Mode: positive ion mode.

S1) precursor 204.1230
85.028 24 <C4H5O2+>
86.031 1
144.102 3 <C7H14NO2+ loss of C2H4O2>
145.050 10 <C6H9O4+ loss of C3H9N>
146.054 1
204.123 100 <C9H18NO4+ (precursor)>
Ion formula C9H18NO4+; adduct and structure open. Likely class: Carboxylic acids and derivatives. RT = 0.3 min

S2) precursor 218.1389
85.029 41 <C4H5O2+>
98.979 3
144.101 5 <C7H14NO2+ loss of C3H6O2>
156.979 3
159.067 9
173.033 4
174.987 3
177.006 4
195.016 4
218.139 100 <C10H20NO4+ (precursor)>
Ion formula C10H20NO4+; adduct and structure open. RT = 0.4 min

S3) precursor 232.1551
85.029 61 <C4H5O2+>
118.085 6
133.051 7
140.958 5
144.958 17
155.974 6
162.976 6
163.968 5
214.992 6
232.156 100 <C11H22NO4+ (precursor)>
[M+H]+ of CAR 4:0, C11H21NO4 (rule-based lipid annotation). RT = 0.4 min

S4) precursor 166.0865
120.081 100 <C8H10N+ phenylalanine immonium>
121.084 11
123.043 3
131.046 4
149.060 5 <C9H9O2+ loss of NH3>
166.086 74 <C9H12NO2+ (precursor)>
[M+H]+ of C9H11NO2: Phenylalanine, NC(Cc1ccccc1)C(=O)O. Likely class: Carboxylic acids and derivatives. RT = 0.5 min.
Structure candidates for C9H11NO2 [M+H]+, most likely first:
  Phenylalanine, NC(Cc1ccccc1)C(=O)O 93%
  other 7%

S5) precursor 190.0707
84.045 11 <C4H6NO+>
86.097 10
98.976 27
102.057 13
128.986 11
130.051 100 <C5H8NO3+ loss of C2H4O2>
148.060 39 <C5H10NO4+ loss of C2H2O>
172.058 24
178.034 10
190.070 43 <C7H12NO5+ (precursor)>
Ion C7H12NO5+, likely [M+H]+ of C7H11NO5; structure open. Likely class: Carboxylic acids and derivatives. RT = 0.6 min.
Structure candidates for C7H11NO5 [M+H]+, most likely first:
  N-acetyl-dl-glutamic acid, CC(=O)NC(CCC(=O)O)C(=O)O 36%
  other 64%

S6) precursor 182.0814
119.049 10 <C8H7O+ loss of CH5NO2>
123.044 13 <C7H7O2+ loss of C2H5NO>
136.076 78 <C8H10NO+ loss of CH2O2>
137.059 2
137.078 4
141.960 2
147.043 11 <C9H7O2+ loss of H2O + NH3>
165.054 68 <C9H9O3+ loss of NH3>
166.057 6
182.081 100 <C9H12NO3+ (precursor)>
Tyrosine, C9H11NO3, [M+H]+, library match (level 2). SMILES NC(Cc1ccc(O)cc1)C(=O)O. Compound class: Organic acids and derivatives / Carboxylic acids and derivatives. RT = 0.6 min

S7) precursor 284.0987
85.028 9 <C4H5O2+>
97.026 8
135.031 14 <C5H3N4O+>
136.064 11
137.065 11
148.049 10
152.056 100
153.041 19 <C5H5N4O2+>
154.062 8
161.972 8
Ion formula C10H14N5O5+; adduct and structure open. Likely class: Purine nucleosides. RT = 0.9 min.
Structure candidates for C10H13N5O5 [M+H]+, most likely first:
  Guanosine, Nc1nc2c(ncn2C2OC(CO)C(O)C2O)c(=O)[nH]1 10%
  Crotonoside, Nc1nc(O)nc2c1ncn2C1OC(CO)C(O)C1O 8%
  Nc1c2ncn(C3OC(CO)C(O)C3O)c2nc[n+]1[O-] 3%
  other 79%

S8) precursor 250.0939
136.062 91 <C5H6N5+>
137.064 4
189.006 4
207.021 6
250.093 100 <C10H12N5O3+ (precursor)>
Ion formula C10H12N5O3+; adduct and structure open. This ion alone may not settle the call. RT = 1.3 min

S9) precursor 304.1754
84.045 4 <C4H6NO+>
85.027 10
97.066 7
98.068 3
125.060 25 <C7H9O2+>
143.071 8
199.105 4
227.095 6
302.192 5
304.176 100 <C14H26NO6+ (precursor)>
Level 3: CAR 7:1;O2 | C14H25NO6 | [M+H]+. RT = 3.4 min

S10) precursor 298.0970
119.039 3
136.062 100 <C5H6N5+ protonated adenine>
137.061 4
145.034 3
229.151 2
296.134 12
298.095 13 <C11H16N5O3S+ (precursor)>
[M+H]+ of C11H15N5O3S: 5'-methylthioadenosine, CSCC1OC(n2cnc3c(N)ncnc32)C(O)C1O. Likely class: 5'-deoxyribonucleosides. RT = 3.5 min.
Structure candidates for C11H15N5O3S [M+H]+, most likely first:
  5'-methylthioadenosine, CSCC1OC(n2cnc3c(N)ncnc32)C(O)C1O 92%
  other 8%

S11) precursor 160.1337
86.096 100 <C5H12N+ loss of C3H6O2>
98.976 20
116.984 6
141.959 2
160.134 91 <C8H18NO2+ (precursor)>
Ion formula C8H18NO2+; adduct and structure open. RT = 3.7 min

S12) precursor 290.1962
85.029 26 <C4H5O2+>
86.097 32 <C5H12N+>
203.137 15
227.129 15
230.014 16
242.150 16
249.082 15
288.147 14
288.173 15
290.197 100 <C14H28NO5+ (precursor)>
[M+H]+ of CAR 7:0;O, C14H27NO5 (rule-based lipid annotation). RT = 3.8 min

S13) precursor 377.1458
84.044 1
172.087 4 <C10H10N3+>
173.088 1
198.065 3
216.081 3
229.118 2
243.089 28 <C12H11N4O2+>
244.087 3
359.136 4 <C17H19N4O5+ loss of H2O>
377.146 100 <C17H21N4O6+ (precursor)>
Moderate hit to Riboflavin, Cc1cc2nc3c(=O)[nH]c(=O)nc-3n(CC(O)C(O)C(O)CO)c2cc1C; C17H20N4O6 as [M+H]+. The formula is firmer than the structure. (Organoheterocyclic compounds > Pteridines and derivatives). RT = 3.9 min

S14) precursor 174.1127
86.096 50 <C5H12N+ loss of C3H4O3>
87.098 8
128.107 100 <C7H14NO+ loss of CH2O2>
129.110 11
131.931 4
132.102 85 <C6H14NO2+ loss of C2H2O>
133.107 7
155.975 10
156.103 28 <C8H14NO2+ loss of H2O>
174.113 79 <C8H16NO3+ (precursor)>
[M+H]+, C8H15NO3, CC(=O)NC(CC(C)C)C(=O)O, N-acetyl-l-leucine [level 2] Stereochemistry is not determined. Compound class: Organic acids and derivatives > Carboxylic acids and derivatives. RT = 4.0 min

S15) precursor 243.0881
145.076 1 <C9H9N2+ loss of C3H2N2O2>
157.066 1
170.070 2
172.088 11 <C10H10N3+ loss of C2HNO2>
173.091 1
198.068 12
199.068 2
200.084 3
216.077 5 <C11H10N3O2+ loss of HCN>
243.088 100 <C12H11N4O2+ (precursor)>
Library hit: lumichrome; C12H10N4O2; [M+H]+; c1(C)cc2nc3nc(O)nc(O)c3nc2cc1C. Class: Pteridines and derivatives. RT = 4.7 min

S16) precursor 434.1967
76.022 5 <C2H6NS+>
127.112 13 <C8H15O+>
159.085 36 <C8H15OS+>
162.024 11
179.050 17
202.128 9
287.142 37 <C13H23N2O3S+>
305.151 31 <C16H21N2O4+>
359.162 17 <C16H27N2O5S+ loss of C2H5NO2>
434.196 100 <C18H32N3O7S+ (precursor)>
Ion C18H32N3O7S+, likely [M+H]+ of C18H31N3O7S; structure open. Likely class: Carboxylic acids and derivatives. RT = 4.8 min.
Structure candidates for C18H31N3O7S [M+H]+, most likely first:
  CCCCCC(=O)CCSCC(NC(=O)CCC(N)C(=O)O)C(=O)NCC(=O)O (in silico) 19%
  other 81%

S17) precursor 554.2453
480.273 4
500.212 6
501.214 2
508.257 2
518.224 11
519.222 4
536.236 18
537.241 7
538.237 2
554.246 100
Formula only (level 4): ion C27H34FN7O3P+; adduct uncertain. RT = 5.4 min

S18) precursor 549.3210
253.193 26
255.215 22 <C16H31S+>
478.265 100 <C26H40NO5S+ loss of H9NO3>
479.275 36
496.282 42
500.240 24
514.286 64 <C26H44NO7S+ loss of H2O + NH3>
532.300 49
533.298 20
549.319 18 <C26H49N2O8S+ (precursor)>
Ion formula C26H49N2O8S+; adduct and structure open. This ion alone may not settle the call. RT = 5.5 min

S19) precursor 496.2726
126.022 51 <C2H8NO3S+>
208.066 9
335.236 15 <C24H31O+>
337.253 8 <C24H33O+>
353.246 14 <C24H33O2+>
460.255 21
462.267 10
478.261 34 <C26H40NO5S+ loss of H2O>
480.272 12
496.273 100 <C26H42NO6S+ (precursor)>
Ion formula C26H42NO6S+; adduct and structure open. May be an in-source fragment. RT = 5.6 min

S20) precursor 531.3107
126.022 30 <C2H8NO3S+>
159.115 14
335.241 12 <C21H35OS+>
460.248 15 <C23H40O7S+•>
478.263 14 <C26H40NO5S+ loss of 2 H2O + NH3>
480.270 14
496.273 100 <C26H42NO6S+ loss of H2O + NH3>
497.279 22
498.287 24
514.281 18 <C26H44NO7S+ loss of NH3>
Ion C26H47N2O7S+, likely [M+NH4]+ of C26H43NO7S; structure open. Likely class: Steroids and steroid derivatives. RT = 5.6 min

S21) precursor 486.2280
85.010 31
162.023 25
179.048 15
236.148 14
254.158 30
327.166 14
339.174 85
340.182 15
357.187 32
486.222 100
Not annotated. RT = 5.7 min

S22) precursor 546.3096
156.033 33 <C3H10NO4S+>
319.248 14 <C17H35O5+>
337.253 29 <C24H33O+>
492.277 100 <C27H42NO5S+ loss of 3 H2O>
493.281 42
494.283 12
510.289 48 <C27H44NO6S+ loss of 2 H2O>
511.287 16
528.299 33 <C27H46NO7S+ loss of H2O>
546.315 28 <C27H48NO8S+ (precursor)>
Ion C27H48NO8S+, likely [M+H]+ of C27H47NO8S; structure open. Likely class: Steroids and steroid derivatives. RT = 5.8 min.
Structure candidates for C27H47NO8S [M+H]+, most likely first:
  CC(CCC(=O)NC(CO)CS(=O)(=O)O)C1CCC2C3C(O)CC4CC(O)CCC4(C)C3CC(O)C12C 49%
  CC(CCC(=O)NCC(O)CS(=O)(=O)O)C1CCC2C3C(O)CC4CC(O)CCC4(C)C3CC(O)C12C (in silico) 6%
  other 45%

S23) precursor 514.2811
126.021 14 <C2H8NO3S+>
183.116 13 <C14H15+>
335.237 36 <C24H31O+>
460.254 66
461.255 14
462.268 15
478.263 100 <C26H40NO5S+ loss of 2 H2O>
479.269 21
496.272 31 <C26H42NO6S+ loss of H2O>
514.284 38 <C26H44NO7S+ (precursor)>
Ion formula C26H44NO7S+; adduct and structure open. Likely class: Steroids and steroid derivatives. RT = 5.8 min.
Structure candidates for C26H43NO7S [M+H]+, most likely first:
  7-oxo-taurodeoxycholate, CC(CCC(=O)NCCS(=O)(=O)O)C1CCC2C3C(=O)CC4CC(O)CCC4(C)C3CC(O)C12C 38%
  CC(CCC(=O)NCCS(=O)(=O)O)C1CCC23C4C(CC(O)C12C)C1(C)CCC(O)CC1CC43O 4%
  other 58%

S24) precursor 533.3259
126.022 19 <C2H8NO3S+>
208.065 13
337.256 40 <C21H37OS+>
462.268 100 <C26H40NO4S+ loss of H9NO3>
463.272 26
480.278 27 <C26H42NO5S+ loss of 2 H2O + NH3>
498.289 47 <C26H44NO6S+ loss of H2O + NH3>
499.290 12
516.298 35 <C26H46NO7S+ loss of NH3>
533.325 18 <C26H49N2O7S+ (precursor)>
Tentative: Taurocholic acid (C26H45NO7S, [M+NH4]+), CC(CCC(=O)NCCS(=O)(=O)O)C1CCC2C3C(O)CC4CC(O)CCC4(C)C3CC(O)C12C, or a close isomer. Compound class: Lipids and lipid-like molecules > Steroids and steroid derivatives. RT = 6.0 min

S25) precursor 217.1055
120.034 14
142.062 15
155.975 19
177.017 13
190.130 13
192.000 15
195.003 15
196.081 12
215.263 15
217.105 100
No confident match or formula. RT = 6.1 min

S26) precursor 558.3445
159.117 8 <C12H15+>
379.307 8 <C20H43O6+>
502.299 13
504.316 22 <C29H46NO4S+ loss of 3 H2O>
505.313 11
520.311 35
521.314 13
522.325 100 <C29H48NO5S+ loss of 2 H2O>
523.334 14 <C29H49NO5S+•>
524.328 13
Ion C29H52NO7S+, likely [M+H]+ of C29H51NO7S; structure open. Likely class: Steroids and steroid derivatives. RT = 6.2 min

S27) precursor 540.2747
179.049 10
217.159 9 <C15H21O+>
233.057 7 <C11H9N2O4+>
233.190 100 <C16H25O+>
234.193 16
308.092 87 <C10H18N3O6S+>
310.092 7 <C14H16NO7+>
423.288 16
498.492 7
540.279 14 <C26H42N3O7S+ (precursor)>
Ion C26H42N3O7S+, likely [M+H]+ of C26H41N3O7S; structure open. Likely class: Carboxylic acids and derivatives. RT = 6.3 min

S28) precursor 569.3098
419.241 16 <C22H36NaO6+>
453.336 90 <C25H50NaO3S+>
454.339 18
455.344 10
471.342 100 <C28H48NaO4+ loss of H2O4S>
472.348 41
489.354 58 <C28H50NaO5+ loss of SO3>
551.297 17
566.287 11
569.306 40 <C28H50NaO8S+ (precursor)>
Ion C28H50NaO8S+, likely [M+Na]+ of C28H50O8S; structure open. Likely class: Steroids and steroid derivatives. RT = 7.0 min

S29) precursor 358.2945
85.029 51 <C4H5O2+>
109.099 16
144.101 25 <C7H14NO2+>
148.005 17
158.012 19
186.019 16
255.968 15
274.193 15
303.155 17
358.293 100 <C20H40NO4+ (precursor)>
[M+H]+ of CAR 13:0, C20H39NO4 (rule-based lipid annotation). RT = 7.5 min

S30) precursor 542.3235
104.108 4
124.999 5
184.073 100 <C5H15NO4P+>
185.077 6
308.092 2
540.368 3
542.325 48 <C28H49NO7P+ (precursor)>
LPC 20:5, C28H48NO7P, [M+H]+; lysophosphatidylcholine by its class-specific fragments. RT = 7.8 min

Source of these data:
Species: Mus musculus
Acquired on: Bruker impact HD (Q-TOF)
Study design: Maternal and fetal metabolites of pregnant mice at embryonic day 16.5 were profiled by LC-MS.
Time: embryonic day 16.5
Project: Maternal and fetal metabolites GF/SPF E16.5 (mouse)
